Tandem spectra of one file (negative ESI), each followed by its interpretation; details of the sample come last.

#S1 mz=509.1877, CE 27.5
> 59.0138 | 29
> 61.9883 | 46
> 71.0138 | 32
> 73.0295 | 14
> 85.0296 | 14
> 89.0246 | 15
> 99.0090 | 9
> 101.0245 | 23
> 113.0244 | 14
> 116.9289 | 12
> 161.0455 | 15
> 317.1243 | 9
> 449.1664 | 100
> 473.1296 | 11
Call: The ion is C21H33O14-.
Annotated peaks: 59.0138 C2H3O2- | 71.0138 C3H3O2- | 73.0295 C3H5O2- | 85.0296 C4H5O2- | 89.0246 C3H5O3- | 99.0090 C4H3O3- | 101.0245 C4H5O3- | 113.0244 C5H5O3- | 161.0455 C6H9O5- | 317.1243 C14H21O8- | 449.1664 C19H29O12- (C2H4O2 lost)

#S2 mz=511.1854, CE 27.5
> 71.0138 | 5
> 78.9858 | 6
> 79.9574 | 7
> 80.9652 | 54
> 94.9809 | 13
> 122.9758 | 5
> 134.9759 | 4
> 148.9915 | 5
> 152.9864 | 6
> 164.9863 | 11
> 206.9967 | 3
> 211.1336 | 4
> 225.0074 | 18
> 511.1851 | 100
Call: C21H35O12S-; most likely C21H36O12S as [M-H]-. No structure assigned.
Annotated peaks: 71.0138 C3H3O2- | 78.9858 CH3O2S- | 80.9652 HO3S- | 94.9809 CH3O3S- | 122.9758 C2H3O4S- | 134.9759 C3H3O4S- | 148.9915 C4H5O4S- | 152.9864 C3H5O5S- | 164.9863 C4H5O5S- | 206.9967 C6H7O6S- | 211.1336 C12H19O3- | 225.0074 C6H9O7S- | 511.1851 C21H35O12S- precursor

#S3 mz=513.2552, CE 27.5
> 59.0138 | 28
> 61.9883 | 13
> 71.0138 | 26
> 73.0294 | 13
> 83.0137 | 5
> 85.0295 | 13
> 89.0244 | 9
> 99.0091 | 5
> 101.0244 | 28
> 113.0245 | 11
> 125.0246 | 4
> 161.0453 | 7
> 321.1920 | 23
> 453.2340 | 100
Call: The ion is C22H41O13-.
Annotated peaks: 59.0138 C2H3O2- | 71.0138 C3H3O2- | 73.0294 C3H5O2- | 83.0137 C4H3O2- | 85.0295 C4H5O2- | 89.0244 C3H5O3- | 99.0091 C4H3O3- | 101.0244 C4H5O3- | 113.0245 C5H5O3- | 125.0246 C6H5O3- | 161.0453 C6H9O5- | 321.1920 C15H29O7- | 453.2340 C20H37O11- (C2H4O2 lost)

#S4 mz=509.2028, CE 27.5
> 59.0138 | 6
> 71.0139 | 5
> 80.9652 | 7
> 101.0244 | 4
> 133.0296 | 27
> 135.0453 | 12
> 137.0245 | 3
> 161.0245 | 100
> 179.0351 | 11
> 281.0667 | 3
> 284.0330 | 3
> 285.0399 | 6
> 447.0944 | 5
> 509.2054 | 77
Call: C25H33O11-; most likely C25H34O11 as [M-H]-. No structure assigned.
Annotated peaks: 59.0138 C2H3O2- | 71.0139 C3H3O2- | 101.0244 C4H5O3- | 133.0296 C8H5O2- | 135.0453 C8H7O2- | 161.0245 C9H5O3- | 179.0351 C9H7O4- | 509.2054 C25H33O11- precursor

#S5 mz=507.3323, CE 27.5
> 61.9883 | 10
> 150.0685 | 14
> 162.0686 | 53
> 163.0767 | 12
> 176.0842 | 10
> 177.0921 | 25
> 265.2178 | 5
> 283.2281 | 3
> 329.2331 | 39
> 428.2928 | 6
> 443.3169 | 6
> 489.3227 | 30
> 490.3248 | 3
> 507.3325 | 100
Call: Ion formula probably C29H47O7-.
Annotated peaks: 150.0685 C9H10O2-• | 162.0686 C10H10O2-• | 163.0767 C10H11O2- | 176.0842 C11H12O2-• | 177.0921 C11H13O2- | 265.2178 C17H29O2- | 283.2281 C17H31O3- | 329.2331 C18H33O5- | 428.2928 C27H40O4-• | 443.3169 C28H43O4- (CH2O2 + H2O lost) | 489.3227 C29H45O6- (H2O lost) | 507.3325 C29H47O7- precursor

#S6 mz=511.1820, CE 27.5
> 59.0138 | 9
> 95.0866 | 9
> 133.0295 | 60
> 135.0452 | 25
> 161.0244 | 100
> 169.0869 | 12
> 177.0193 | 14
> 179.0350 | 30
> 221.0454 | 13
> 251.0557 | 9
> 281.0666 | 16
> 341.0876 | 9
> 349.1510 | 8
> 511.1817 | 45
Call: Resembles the [M-H]- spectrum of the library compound (CC(COC1OC(COC(=O)C=Cc2ccc(O)c(O)c2)C(O)C(O)C1O)C1(O)COC(=O)C1, m/z 483.1508); the precursor differs by +C2H4. Formula C24H32O12, [M-H]-. Treat the relationship as a lead only.
Annotated peaks: 59.0138 C2H3O2- | 133.0295 C8H5O2- | 135.0452 C8H7O2- | 161.0244 C9H5O3- | 179.0350 C9H7O4- | 221.0454 C11H9O5- | 251.0557 C12H11O6- | 281.0666 C13H13O7- | 341.0876 C15H17O9- | 511.1817 C24H31O12- precursor

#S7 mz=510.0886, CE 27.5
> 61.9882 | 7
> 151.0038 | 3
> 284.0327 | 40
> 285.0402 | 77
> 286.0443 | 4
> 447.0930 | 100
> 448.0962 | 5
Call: Formula C21H21NO14 ([M-H]-), rings plus double bonds: 12. No structure assigned.
Annotated peaks: 284.0327 C15H8O6-• | 285.0402 C15H9O6-

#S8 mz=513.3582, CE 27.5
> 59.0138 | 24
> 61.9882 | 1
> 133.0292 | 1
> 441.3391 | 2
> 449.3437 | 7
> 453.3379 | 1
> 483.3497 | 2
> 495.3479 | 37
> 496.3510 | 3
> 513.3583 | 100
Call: The ion is C32H49O5-.
Annotated peaks: 59.0138 C2H3O2- | 441.3391 C29H45O3- (C3H4O2 lost) | 449.3437 C31H45O2- (CH2O2 + H2O lost) | 483.3497 C31H47O4- (CH2O lost) | 495.3479 C32H47O4- (H2O lost) | 513.3583 C32H49O5- precursor

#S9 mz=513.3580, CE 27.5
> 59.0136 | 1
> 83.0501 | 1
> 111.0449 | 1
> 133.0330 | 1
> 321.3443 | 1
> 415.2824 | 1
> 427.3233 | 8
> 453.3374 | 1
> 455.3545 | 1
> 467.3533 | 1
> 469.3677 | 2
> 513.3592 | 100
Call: The ion is C32H49O5-.
Annotated peaks: 59.0136 C2H3O2- | 83.0501 C5H7O- | 111.0449 C6H7O2- | 427.3233 C28H43O3- (C4H6O2 lost) | 453.3374 C30H45O3- (C2H4O2 lost) | 455.3545 C30H47O3- (C2H2O2 lost) | 467.3533 C31H47O3- (CH2O2 lost) | 513.3592 C32H49O5- precursor

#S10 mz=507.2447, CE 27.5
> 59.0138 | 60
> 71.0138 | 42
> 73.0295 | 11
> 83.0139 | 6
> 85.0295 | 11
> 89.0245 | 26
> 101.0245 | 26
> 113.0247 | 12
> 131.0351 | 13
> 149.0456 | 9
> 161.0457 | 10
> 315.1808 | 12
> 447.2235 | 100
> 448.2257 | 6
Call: C23H39O12-; most likely C21H36O10 as [M+CH3COO]-. No structure assigned.
Annotated peaks: 59.0138 C2H3O2- | 71.0138 C3H3O2- | 73.0295 C3H5O2- | 83.0139 C4H3O2- | 85.0295 C4H5O2- | 89.0245 C3H5O3- | 101.0245 C4H5O3- | 113.0247 C5H5O3- | 131.0351 C5H7O4- | 149.0456 C5H9O5- | 161.0457 C6H9O5- | 447.2235 C21H35O10- (C2H4O2 lost)

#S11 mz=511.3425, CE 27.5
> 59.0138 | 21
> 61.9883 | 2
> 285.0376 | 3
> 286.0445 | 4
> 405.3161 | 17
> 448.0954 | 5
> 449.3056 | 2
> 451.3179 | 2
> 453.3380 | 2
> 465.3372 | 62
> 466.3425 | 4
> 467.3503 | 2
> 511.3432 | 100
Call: The ion is C32H47O5-. Class: Prenol lipids.
Annotated peaks: 59.0138 C2H3O2- | 405.3161 C29H41O- | 465.3372 C31H45O3- (CH2O2 lost) | 511.3432 C32H47O5- precursor

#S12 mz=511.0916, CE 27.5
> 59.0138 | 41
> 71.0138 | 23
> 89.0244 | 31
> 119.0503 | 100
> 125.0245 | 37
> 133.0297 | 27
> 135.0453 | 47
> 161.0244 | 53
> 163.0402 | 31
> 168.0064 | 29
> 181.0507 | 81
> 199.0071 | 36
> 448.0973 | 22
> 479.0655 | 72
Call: Ion formula probably C22H23O12S-.
Annotated peaks: 59.0138 C2H3O2- | 71.0138 C3H3O2- | 89.0244 C3H5O3- | 119.0503 C8H7O- | 125.0245 C6H5O3- | 133.0297 C8H5O2- | 135.0453 C8H7O2- | 161.0244 C9H5O3- | 163.0402 C9H7O3- | 168.0064 C7H4O5-• | 181.0507 C9H9O4- | 199.0071 C8H7O4S- | 479.0655 C21H19O11S- (CH4O lost)

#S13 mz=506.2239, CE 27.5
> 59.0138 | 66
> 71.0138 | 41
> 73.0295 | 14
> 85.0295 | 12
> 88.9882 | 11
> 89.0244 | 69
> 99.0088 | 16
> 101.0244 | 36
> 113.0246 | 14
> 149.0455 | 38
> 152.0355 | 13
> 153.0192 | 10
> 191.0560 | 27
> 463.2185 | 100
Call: Ion formula probably C22H36NO12-.
Annotated peaks: 59.0138 C2H3O2- | 71.0138 C3H3O2- | 73.0295 C3H5O2- | 85.0295 C4H5O2- | 88.9882 C2HO4- | 89.0244 C3H5O3- | 99.0088 C4H3O3- | 101.0244 C4H5O3- | 113.0246 C5H5O3- | 149.0455 C5H9O5- | 152.0355 C7H6NO3- | 153.0192 C7H5O4- | 191.0560 C7H11O6- | 463.2185 C21H35O11- (HNCO lost)

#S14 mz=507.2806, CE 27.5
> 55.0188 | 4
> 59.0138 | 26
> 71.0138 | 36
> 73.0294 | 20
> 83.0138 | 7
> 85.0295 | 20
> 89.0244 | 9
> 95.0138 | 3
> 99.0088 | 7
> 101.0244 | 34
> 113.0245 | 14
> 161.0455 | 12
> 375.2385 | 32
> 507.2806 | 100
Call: C24H43O11-; most likely C24H44O11 as [M-H]-. No structure assigned.
Annotated peaks: 55.0188 C3H3O- | 59.0138 C2H3O2- | 71.0138 C3H3O2- | 73.0294 C3H5O2- | 83.0138 C4H3O2- | 85.0295 C4H5O2- | 89.0244 C3H5O3- | 95.0138 C5H3O2- | 99.0088 C4H3O3- | 101.0244 C4H5O3- | 113.0245 C5H5O3- | 161.0455 C6H9O5- | 375.2385 C19H35O7- | 507.2806 C24H43O11- precursor

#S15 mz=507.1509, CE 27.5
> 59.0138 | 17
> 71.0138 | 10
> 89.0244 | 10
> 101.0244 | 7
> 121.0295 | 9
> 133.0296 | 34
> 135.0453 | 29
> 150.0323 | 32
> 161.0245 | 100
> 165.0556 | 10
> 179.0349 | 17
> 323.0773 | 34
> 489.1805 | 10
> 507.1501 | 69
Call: C24H27O12-; most likely C24H28O12 as [M-H]-. No structure assigned.
Ranked candidates for C24H28O12 [M-H]-: COC(COC1OC(CO)C(OC(=O)C=Cc2ccc(O)c(O)c2)C(O)C1O)c1ccc(O)c(O)c1 (in silico) (0.11) | COC(COC1OC(CO)C(O)C(OC(=O)C=Cc2ccc(O)c(O)c2)C1O)c1ccc(O)c(O)c1 (0.03) | something else (0.86)
Annotated peaks: 59.0138 C2H3O2- | 71.0138 C3H3O2- | 89.0244 C3H5O3- | 101.0244 C4H5O3- | 121.0295 C7H5O2- | 133.0296 C8H5O2- | 135.0453 C8H7O2- | 150.0323 C8H6O3-• | 161.0245 C9H5O3- | 165.0556 C9H9O3- | 179.0349 C9H7O4- | 323.0773 C15H15O8- | 507.1501 C24H27O12- precursor

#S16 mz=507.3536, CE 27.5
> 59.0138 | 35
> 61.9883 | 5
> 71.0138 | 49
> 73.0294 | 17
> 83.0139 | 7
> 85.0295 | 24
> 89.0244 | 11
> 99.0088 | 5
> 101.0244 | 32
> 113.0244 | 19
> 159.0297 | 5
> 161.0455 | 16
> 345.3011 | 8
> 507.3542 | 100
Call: The ion is C26H51O9-.
Annotated peaks: 59.0138 C2H3O2- | 71.0138 C3H3O2- | 73.0294 C3H5O2- | 83.0139 C4H3O2- | 85.0295 C4H5O2- | 89.0244 C3H5O3- | 99.0088 C4H3O3- | 101.0244 C4H5O3- | 113.0244 C5H5O3- | 159.0297 C6H7O5- | 161.0455 C6H9O5- | 345.3011 C20H41O4- | 507.3542 C26H51O9- precursor

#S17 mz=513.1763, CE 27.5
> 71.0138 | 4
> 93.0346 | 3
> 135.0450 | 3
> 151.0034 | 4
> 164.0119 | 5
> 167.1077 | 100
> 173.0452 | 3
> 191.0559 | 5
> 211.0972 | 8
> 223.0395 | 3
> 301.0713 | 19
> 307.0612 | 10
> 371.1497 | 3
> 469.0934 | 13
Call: Unknown.

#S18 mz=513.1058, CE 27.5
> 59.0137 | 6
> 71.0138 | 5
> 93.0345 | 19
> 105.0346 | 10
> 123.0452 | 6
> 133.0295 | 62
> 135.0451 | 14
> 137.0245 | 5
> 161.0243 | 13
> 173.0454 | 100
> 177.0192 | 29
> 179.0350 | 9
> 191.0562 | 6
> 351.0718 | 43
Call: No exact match. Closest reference: 3,4-di-O-caffeoylquinic acid, O=C(C=Cc1ccc(O)c(O)c1)OC1CC(O)(C(=O)O)CC(O)C1OC(=O)C=Cc1ccc(O)c(O)c1 ([M-H]- 515.1195), shifted by -2.0157 (-H2). Ion C25H21O12-, neutral C25H22O12. Most simply two fewer hydrogens (one more ring or double bond), position undetermined. The scaffold is a hypothesis.
Annotated peaks: 59.0137 C2H3O2- | 71.0138 C3H3O2- | 93.0345 C6H5O- | 105.0346 C7H5O- | 133.0295 C8H5O2- | 135.0451 C8H7O2- | 137.0245 C7H5O3- | 161.0243 C9H5O3- | 173.0454 C7H9O5- | 177.0192 C9H5O4- | 179.0350 C9H7O4- | 191.0562 C7H11O6- | 351.0718 C16H15O9-

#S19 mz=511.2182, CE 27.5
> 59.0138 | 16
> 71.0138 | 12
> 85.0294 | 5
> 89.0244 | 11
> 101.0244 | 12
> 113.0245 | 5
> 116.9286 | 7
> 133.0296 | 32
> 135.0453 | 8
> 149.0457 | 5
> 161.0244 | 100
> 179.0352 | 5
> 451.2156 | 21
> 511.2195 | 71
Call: C25H35O11-; most likely C25H36O11 as [M-H]-. No structure assigned.
Annotated peaks: 59.0138 C2H3O2- | 71.0138 C3H3O2- | 85.0294 C4H5O2- | 89.0244 C3H5O3- | 101.0244 C4H5O3- | 113.0245 C5H5O3- | 133.0296 C8H5O2- | 135.0453 C8H7O2- | 149.0457 C5H9O5- | 161.0244 C9H5O3- | 179.0352 C9H7O4- | 511.2195 C25H35O11- precursor

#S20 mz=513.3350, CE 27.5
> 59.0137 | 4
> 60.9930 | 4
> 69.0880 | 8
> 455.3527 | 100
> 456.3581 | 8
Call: No annotation.

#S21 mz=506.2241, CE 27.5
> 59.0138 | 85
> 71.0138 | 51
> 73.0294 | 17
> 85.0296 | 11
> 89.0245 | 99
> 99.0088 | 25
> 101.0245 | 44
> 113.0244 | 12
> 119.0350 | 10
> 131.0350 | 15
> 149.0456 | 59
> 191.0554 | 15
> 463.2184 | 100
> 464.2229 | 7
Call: Ion formula probably C22H36NO12-.
Annotated peaks: 59.0138 C2H3O2- | 71.0138 C3H3O2- | 73.0294 C3H5O2- | 85.0296 C4H5O2- | 89.0245 C3H5O3- | 99.0088 C4H3O3- | 101.0245 C4H5O3- | 113.0244 C5H5O3- | 119.0350 C4H7O4- | 131.0350 C5H7O4- | 149.0456 C5H9O5- | 463.2184 C21H35O11- (HNCO lost)

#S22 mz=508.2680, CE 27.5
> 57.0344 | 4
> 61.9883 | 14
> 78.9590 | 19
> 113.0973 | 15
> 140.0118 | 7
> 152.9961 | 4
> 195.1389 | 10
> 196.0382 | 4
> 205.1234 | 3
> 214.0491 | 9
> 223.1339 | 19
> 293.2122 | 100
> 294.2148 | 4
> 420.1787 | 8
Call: No confident match or formula.

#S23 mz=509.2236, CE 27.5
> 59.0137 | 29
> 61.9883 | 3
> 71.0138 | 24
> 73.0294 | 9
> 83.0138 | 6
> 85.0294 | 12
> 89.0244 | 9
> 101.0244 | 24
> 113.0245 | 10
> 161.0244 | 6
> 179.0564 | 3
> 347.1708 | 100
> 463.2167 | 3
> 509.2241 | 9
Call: C22H37O13-; most likely C22H38O13 as [M-H]-. No structure assigned.
Annotated peaks: 59.0137 C2H3O2- | 71.0138 C3H3O2- | 73.0294 C3H5O2- | 83.0138 C4H3O2- | 85.0294 C4H5O2- | 89.0244 C3H5O3- | 101.0244 C4H5O3- | 113.0245 C5H5O3- | 161.0244 C9H5O3- | 347.1708 C16H27O8- | 509.2241 C22H37O13- precursor

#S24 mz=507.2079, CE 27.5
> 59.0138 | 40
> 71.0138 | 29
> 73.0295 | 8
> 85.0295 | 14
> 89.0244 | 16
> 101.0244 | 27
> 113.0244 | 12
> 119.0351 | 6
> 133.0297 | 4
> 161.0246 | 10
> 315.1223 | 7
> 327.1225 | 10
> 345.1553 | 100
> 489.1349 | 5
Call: C22H35O13-; most likely C22H36O13 as [M-H]-. No structure assigned.
Annotated peaks: 59.0138 C2H3O2- | 71.0138 C3H3O2- | 73.0295 C3H5O2- | 85.0295 C4H5O2- | 89.0244 C3H5O3- | 101.0244 C4H5O3- | 113.0244 C5H5O3- | 119.0351 C4H7O4- | 133.0297 C8H5O2- | 161.0246 C9H5O3- | 345.1553 C16H25O8-

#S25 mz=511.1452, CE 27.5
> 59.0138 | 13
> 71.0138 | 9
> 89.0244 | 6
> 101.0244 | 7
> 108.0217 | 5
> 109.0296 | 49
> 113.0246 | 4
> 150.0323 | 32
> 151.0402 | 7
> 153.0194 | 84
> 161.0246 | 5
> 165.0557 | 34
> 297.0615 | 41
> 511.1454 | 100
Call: C23H27O13-; most likely C23H28O13 as [M-H]-. No structure assigned.
Annotated peaks: 59.0138 C2H3O2- | 71.0138 C3H3O2- | 89.0244 C3H5O3- | 101.0244 C4H5O3- | 109.0296 C6H5O2- | 113.0246 C5H5O3- | 150.0323 C8H6O3-• | 151.0402 C8H7O3- | 153.0194 C7H5O4- | 161.0246 C9H5O3- | 165.0557 C9H9O3- | 297.0615 C13H13O8- | 511.1454 C23H27O13- precursor

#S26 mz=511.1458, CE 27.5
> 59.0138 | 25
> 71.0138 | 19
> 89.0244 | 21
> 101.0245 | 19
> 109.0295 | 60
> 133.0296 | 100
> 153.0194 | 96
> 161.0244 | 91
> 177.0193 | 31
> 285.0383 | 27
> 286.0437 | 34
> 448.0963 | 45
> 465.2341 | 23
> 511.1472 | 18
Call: C23H27O13-; most likely C23H28O13 as [M-H]-. No structure assigned.
Ranked candidates for C23H28O13 [M-H]-: Gentiournoside D, CC1C(OC(=O)c2cccc(O)c2O)CC2C(C(=O)O)=COC(OC3OC(CO)C(O)C(O)C3O)C21 (0.19) | something else (0.81)
Annotated peaks: 59.0138 C2H3O2- | 71.0138 C3H3O2- | 89.0244 C3H5O3- | 101.0245 C4H5O3- | 109.0295 C6H5O2- | 133.0296 C8H5O2- | 153.0194 C7H5O4- | 161.0244 C9H5O3- | 177.0193 C9H5O4- | 511.1472 C23H27O13- precursor

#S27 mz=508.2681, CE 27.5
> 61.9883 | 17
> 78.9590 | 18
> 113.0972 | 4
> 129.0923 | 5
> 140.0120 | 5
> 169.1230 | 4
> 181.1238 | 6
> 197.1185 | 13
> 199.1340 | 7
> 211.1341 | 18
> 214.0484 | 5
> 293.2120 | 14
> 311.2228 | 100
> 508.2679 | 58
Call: The ion is C23H43NO9P-. Class: Glycerophospholipids.
Annotated peaks: 78.9590 O3P- | 129.0923 C7H13O2- | 140.0120 C2H7NO4P- | 181.1238 C11H17O2- | 197.1185 C11H17O3- | 199.1340 C11H19O3- | 211.1341 C12H19O3- | 214.0484 C5H13NO6P- | 293.2120 C18H29O3- | 311.2228 C18H31O4- | 508.2679 C23H43NO9P- precursor

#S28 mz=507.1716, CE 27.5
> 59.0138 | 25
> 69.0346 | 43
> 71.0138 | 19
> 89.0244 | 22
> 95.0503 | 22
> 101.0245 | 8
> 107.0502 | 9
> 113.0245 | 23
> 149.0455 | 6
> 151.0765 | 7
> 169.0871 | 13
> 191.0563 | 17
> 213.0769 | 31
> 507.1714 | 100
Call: The ion is C21H31O14-. Class: Prenol lipids.
Annotated peaks: 59.0138 C2H3O2- | 69.0346 C4H5O- | 71.0138 C3H3O2- | 89.0244 C3H5O3- | 95.0503 C6H7O- | 101.0245 C4H5O3- | 107.0502 C7H7O- | 113.0245 C5H5O3- | 149.0455 C5H9O5- | 151.0765 C9H11O2- | 169.0871 C9H13O3- | 191.0563 C7H11O6- | 213.0769 C10H13O5- | 507.1714 C21H31O14- precursor

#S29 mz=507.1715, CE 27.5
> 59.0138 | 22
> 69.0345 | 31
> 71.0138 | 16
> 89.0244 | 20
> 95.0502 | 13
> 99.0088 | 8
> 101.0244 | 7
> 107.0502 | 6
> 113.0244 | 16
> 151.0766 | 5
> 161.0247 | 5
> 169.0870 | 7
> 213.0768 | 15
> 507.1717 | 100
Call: The ion is C21H31O14-. Class: Prenol lipids.
Annotated peaks: 59.0138 C2H3O2- | 69.0345 C4H5O- | 71.0138 C3H3O2- | 89.0244 C3H5O3- | 95.0502 C6H7O- | 99.0088 C4H3O3- | 101.0244 C4H5O3- | 107.0502 C7H7O- | 113.0244 C5H5O3- | 151.0766 C9H11O2- | 161.0247 C9H5O3- | 169.0870 C9H13O3- | 213.0768 C10H13O5- | 507.1717 C21H31O14- precursor

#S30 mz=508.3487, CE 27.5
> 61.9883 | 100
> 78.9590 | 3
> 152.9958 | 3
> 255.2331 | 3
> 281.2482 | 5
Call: Unassigned.
